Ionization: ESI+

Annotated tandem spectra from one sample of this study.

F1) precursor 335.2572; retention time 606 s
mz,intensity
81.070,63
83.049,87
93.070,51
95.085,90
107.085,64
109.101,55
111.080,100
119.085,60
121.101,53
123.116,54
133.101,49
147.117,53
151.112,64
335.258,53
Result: Ion formula C21H35O3+; adduct and structure open. Possibly formed in the source.

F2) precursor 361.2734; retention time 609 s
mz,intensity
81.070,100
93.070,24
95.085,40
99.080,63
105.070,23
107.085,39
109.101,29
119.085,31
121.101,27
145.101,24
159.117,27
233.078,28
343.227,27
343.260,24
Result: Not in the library, but it fragments like Dihydrotestosterone (CC12CCC3C(CCC4CC(=O)CCC43C)C1CCC2O) offset by +70.0419 = +C4H6O. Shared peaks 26, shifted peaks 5. Likely C23H36O3, observed as [M+H]+. The scaffold is a hypothesis.

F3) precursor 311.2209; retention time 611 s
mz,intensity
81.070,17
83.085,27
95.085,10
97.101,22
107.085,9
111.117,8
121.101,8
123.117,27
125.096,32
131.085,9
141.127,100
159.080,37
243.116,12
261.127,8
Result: Tentative composition C18H31O4+.

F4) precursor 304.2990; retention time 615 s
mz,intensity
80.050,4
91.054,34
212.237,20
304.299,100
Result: [M]+ of C21H38N: Benzododecinium, CCCCCCCCCCCC[N+](C)(C)Cc1ccccc1, or an isomer much like it. Likely class: Benzene and substituted derivatives.
Chance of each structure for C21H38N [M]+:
- 0.97 Benzododecinium, CCCCCCCCCCCC[N+](C)(C)Cc1ccccc1
- 0.03 none of these

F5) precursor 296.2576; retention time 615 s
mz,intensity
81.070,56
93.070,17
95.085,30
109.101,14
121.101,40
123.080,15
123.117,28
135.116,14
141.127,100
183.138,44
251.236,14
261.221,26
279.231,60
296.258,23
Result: Ion formula C18H34NO2+; adduct and structure open.

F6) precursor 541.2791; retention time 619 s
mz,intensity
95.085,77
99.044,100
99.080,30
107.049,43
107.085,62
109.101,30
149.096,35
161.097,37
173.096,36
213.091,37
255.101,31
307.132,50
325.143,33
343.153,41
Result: Ion formula C31H41O8+; adduct and structure open.

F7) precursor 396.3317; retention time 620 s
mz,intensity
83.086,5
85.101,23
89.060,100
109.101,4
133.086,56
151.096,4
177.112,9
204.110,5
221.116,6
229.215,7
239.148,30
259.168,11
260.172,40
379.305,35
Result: C20H46NO6+; most likely C20H42O6 as [M+NH4]+. No structure assigned. Likely class: Organooxygen compounds.
Chance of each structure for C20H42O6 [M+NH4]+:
- 0.52 2-[2-[2-[2-(2-decoxyethoxy)ethoxy]ethoxy]ethoxy]ethanol, CCCCCCCCCCOCCOCCOCCOCCOCCO
- 0.06 CCCCC(C)CCCCOCCOCCOCCOCCOCCO
- 0.05 CCCCCCC(C)CCOCCOCCOCCOCCOCCO
- 0.04 CC(C)CCCCCCCOCCOCCOCCOCCOCCO
- 0.04 CCCCCC(C)CCCOCCOCCOCCOCCOCCO
- 0.29 none of these

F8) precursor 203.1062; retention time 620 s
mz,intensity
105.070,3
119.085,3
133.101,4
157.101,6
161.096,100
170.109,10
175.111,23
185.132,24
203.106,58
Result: Ion formula C13H15O2+; adduct and structure open.

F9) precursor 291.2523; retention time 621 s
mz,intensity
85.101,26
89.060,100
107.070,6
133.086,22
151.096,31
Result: C16H35O4+; most likely C16H34O4 as [M+H]+. No structure assigned. Likely class: Organooxygen compounds.
Chance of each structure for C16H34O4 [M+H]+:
- 0.30 2-[2-(2-decoxyethoxy)ethoxy]ethanol, CCCCCCCCCCOCCOCCOCCO
- 0.16 2-[2-[2-(8-methylnonoxy)ethoxy]ethoxy]ethanol, CC(C)CCCCCCCOCCOCCOCCO
- 0.06 2-[2-[2-(7-methylnonoxy)ethoxy]ethoxy]ethanol, CCC(C)CCCCCCOCCOCCOCCO
- 0.06 2-[2-[2-(3-methylnonoxy)ethoxy]ethoxy]ethanol, CCCCCCC(C)CCOCCOCCOCCO
- 0.42 none of these

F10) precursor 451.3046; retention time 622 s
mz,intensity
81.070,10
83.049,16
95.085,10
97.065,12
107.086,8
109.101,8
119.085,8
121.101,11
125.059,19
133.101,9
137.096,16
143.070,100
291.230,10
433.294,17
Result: Ion formula C26H43O6+; adduct and structure open.

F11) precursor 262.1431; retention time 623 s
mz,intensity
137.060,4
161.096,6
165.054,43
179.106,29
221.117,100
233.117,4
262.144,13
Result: Ion formula C15H20NO3+; adduct and structure open.

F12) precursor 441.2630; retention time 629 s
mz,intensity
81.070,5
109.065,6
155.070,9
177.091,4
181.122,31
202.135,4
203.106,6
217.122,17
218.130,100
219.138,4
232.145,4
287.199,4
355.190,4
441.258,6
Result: Ion formula C27H37O5+; adduct and structure open.

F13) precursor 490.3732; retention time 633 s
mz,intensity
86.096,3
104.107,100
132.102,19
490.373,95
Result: Ion formula C26H52NO7+; adduct and structure open.

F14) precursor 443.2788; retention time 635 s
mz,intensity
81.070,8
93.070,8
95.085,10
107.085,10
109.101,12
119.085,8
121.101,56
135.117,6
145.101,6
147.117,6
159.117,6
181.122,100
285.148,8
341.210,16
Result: Ion formula C27H39O5+; adduct and structure open.

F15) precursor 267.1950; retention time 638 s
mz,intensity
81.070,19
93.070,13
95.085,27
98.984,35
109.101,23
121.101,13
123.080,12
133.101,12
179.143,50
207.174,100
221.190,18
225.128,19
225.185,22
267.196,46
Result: Ion formula C16H27O3+; adduct and structure open.

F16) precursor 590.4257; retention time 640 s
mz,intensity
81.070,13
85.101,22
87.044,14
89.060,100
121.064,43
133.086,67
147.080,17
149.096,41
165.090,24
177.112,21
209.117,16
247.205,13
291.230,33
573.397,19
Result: Ion formula C31H60NO9+; adduct and structure open. Likely class: Phenol ethers.

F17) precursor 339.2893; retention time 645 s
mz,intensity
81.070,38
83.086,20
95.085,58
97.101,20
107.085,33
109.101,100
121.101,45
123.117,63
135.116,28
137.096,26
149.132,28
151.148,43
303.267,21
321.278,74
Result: Ion formula C21H39O3+; adduct and structure open.

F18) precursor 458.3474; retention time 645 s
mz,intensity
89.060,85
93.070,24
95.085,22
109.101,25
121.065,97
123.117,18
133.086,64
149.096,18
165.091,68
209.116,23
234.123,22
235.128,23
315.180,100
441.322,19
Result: Ion formula C25H48NO6+; adduct and structure open. Likely class: Benzene and substituted derivatives.

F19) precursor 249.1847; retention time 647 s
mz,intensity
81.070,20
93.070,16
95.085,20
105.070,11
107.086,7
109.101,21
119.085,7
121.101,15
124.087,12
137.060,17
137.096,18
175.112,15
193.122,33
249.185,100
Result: Ion formula C16H25O2+; adduct and structure open.

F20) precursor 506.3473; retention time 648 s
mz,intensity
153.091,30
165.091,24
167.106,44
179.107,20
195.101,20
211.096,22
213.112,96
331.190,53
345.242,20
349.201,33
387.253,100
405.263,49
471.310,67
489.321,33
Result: Ion formula C29H48NO6+; adduct and structure open.

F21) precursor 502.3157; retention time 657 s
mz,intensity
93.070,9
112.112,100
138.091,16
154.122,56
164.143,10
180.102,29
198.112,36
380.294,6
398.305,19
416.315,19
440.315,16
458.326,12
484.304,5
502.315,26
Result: Ion formula C29H44NO6+; adduct and structure open.

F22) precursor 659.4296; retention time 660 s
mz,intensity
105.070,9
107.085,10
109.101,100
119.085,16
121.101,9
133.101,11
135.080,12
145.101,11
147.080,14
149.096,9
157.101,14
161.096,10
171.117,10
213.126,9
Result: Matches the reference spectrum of Fucoxanthin. Formula C42H58O6, ion [M+H]+, structure CC(=O)OC1CC(C)(C)C(=C=CC(C)=CC=CC(C)=CC=CC=C(C)C=CC=C(C)C(=O)CC23OC2(C)CC(O)CC3(C)C)C(C)(O)C1. Class: Lipids and lipid-like molecules > Prenol lipids.

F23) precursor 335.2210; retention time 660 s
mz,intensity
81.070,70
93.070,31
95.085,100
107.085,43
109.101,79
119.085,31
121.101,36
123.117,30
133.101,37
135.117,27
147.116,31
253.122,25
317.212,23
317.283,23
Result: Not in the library, but it fragments like FA 18:4 offset by +58.0055 = +C2H2O2. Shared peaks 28, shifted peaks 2. Ion C20H31O4+, neutral C20H30O4. The scaffold is a hypothesis.

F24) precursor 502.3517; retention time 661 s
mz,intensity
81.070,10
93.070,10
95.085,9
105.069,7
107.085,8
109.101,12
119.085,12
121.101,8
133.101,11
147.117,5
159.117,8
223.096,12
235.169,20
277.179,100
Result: Level 4: C30H48NO5+.

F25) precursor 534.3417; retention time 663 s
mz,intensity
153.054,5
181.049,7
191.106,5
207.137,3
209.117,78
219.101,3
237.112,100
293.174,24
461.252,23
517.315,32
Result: C30H48NO7+; most likely C30H44O7 as [M+NH4]+. No structure assigned.

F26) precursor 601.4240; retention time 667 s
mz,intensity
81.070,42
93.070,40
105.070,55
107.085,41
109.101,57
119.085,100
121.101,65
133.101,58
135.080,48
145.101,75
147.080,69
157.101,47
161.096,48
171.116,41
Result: Ion formula C40H57O4+; adduct and structure open. Likely class: Prenol lipids.

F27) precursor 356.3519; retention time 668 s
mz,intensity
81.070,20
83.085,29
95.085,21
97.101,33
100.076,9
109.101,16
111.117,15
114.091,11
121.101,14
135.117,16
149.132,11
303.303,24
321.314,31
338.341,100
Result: Ion formula C22H46NO2+; adduct and structure open. Likely class: Fatty Acyls.

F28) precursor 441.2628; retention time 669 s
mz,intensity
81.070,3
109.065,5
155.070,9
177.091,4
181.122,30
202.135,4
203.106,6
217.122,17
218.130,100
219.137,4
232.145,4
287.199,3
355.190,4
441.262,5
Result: Ion formula C27H37O5+; adduct and structure open.

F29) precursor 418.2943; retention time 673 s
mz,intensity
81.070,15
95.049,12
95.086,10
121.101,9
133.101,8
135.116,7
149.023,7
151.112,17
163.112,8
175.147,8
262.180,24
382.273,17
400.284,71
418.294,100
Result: Ion formula C25H40NO4+; adduct and structure open.

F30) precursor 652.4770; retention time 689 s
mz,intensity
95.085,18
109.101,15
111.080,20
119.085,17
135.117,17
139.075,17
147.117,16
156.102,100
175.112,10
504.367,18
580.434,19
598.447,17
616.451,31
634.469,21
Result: Ion formula C37H66NO8+; adduct and structure open.

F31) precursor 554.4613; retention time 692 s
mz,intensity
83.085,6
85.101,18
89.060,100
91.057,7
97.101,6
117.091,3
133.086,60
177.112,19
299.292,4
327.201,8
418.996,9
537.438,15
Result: C29H64NO8+; most likely C29H60O8 as [M+NH4]+. No structure assigned. Likely class: Organooxygen compounds.
Chance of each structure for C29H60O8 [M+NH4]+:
- 0.48 CCCCCCCCCCCCCCCOCCOCCOCCOCCOCCOCCOCCO
- 0.52 none of these

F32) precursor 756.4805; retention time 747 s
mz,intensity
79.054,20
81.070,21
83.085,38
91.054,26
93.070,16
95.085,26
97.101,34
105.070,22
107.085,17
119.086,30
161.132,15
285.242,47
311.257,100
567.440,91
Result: Level 3: PG 34:6 | C40H67O10P | [M+NH4]+.
